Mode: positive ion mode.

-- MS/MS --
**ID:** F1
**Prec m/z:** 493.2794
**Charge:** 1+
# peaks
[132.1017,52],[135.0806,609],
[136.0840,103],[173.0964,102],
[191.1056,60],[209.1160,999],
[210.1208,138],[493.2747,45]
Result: C27H41O8+; most likely C27H40O8 as [M+H]+. No structure assigned. Class: Benzene and substituted derivatives. Observed at 4.4 min.
Annotated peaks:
- 135.0806 C9H11O+
- 173.0964 C12H13O+
- 191.1056 C12H15O2+
- 209.1160 C12H17O3+
- 493.2747 precursor

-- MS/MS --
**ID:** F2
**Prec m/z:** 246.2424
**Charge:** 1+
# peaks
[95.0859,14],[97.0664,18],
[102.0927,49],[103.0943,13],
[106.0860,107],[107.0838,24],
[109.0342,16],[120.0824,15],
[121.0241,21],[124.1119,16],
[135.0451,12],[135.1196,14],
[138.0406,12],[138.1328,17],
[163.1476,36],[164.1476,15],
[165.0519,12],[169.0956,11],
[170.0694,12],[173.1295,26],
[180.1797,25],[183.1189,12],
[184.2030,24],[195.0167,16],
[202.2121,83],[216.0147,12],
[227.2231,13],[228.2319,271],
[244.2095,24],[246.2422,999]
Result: Composition C14H32NO2+; not identified further. Observed at 4.2 min.
Chance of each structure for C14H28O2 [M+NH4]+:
- Myristic acid, CCCCCCCCCCCCCC(=O)O (30%)
- not listed (70%)
Annotated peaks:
- 95.0859 C7H11+
- 106.0860 C4H12NO2+
- 124.1119 C8H14N+
- 228.2319 C14H30NO+ (H2O lost)
- 246.2422 precursor

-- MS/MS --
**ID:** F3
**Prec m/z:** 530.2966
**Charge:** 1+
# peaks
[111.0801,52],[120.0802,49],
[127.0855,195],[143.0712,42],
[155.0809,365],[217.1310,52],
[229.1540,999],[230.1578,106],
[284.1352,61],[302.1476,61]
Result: C27H40N5O6+; most likely C27H39N5O6 as [M+H]+. No structure assigned. Class: Polypeptides. Observed at 3.5 min.
Chance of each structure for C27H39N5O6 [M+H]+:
- CCC(C)C(NC(=O)C1CCCN1C(=O)C(Cc1ccccc1)NC(=O)C1CCCN1C(=O)CN)C(=O)O (49%)
- CC(C)CC(NC(=O)C1CCCN1C(=O)C(Cc1ccccc1)NC(=O)C1CCCN1C(=O)CN)C(=O)O (21%)
- not listed (30%)
Annotated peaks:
- 111.0801 C7H11O+
- 120.0802 C8H10N+
- 155.0809 C7H11N2O2+
- 229.1540 C11H21N2O3+
- 284.1352 C11H18N5O4+

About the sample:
Acquired on: maXis
Study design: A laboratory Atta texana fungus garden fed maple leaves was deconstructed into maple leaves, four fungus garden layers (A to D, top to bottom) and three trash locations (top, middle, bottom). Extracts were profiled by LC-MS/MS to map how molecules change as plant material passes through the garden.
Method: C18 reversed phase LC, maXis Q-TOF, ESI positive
Run type: blank
Dataset: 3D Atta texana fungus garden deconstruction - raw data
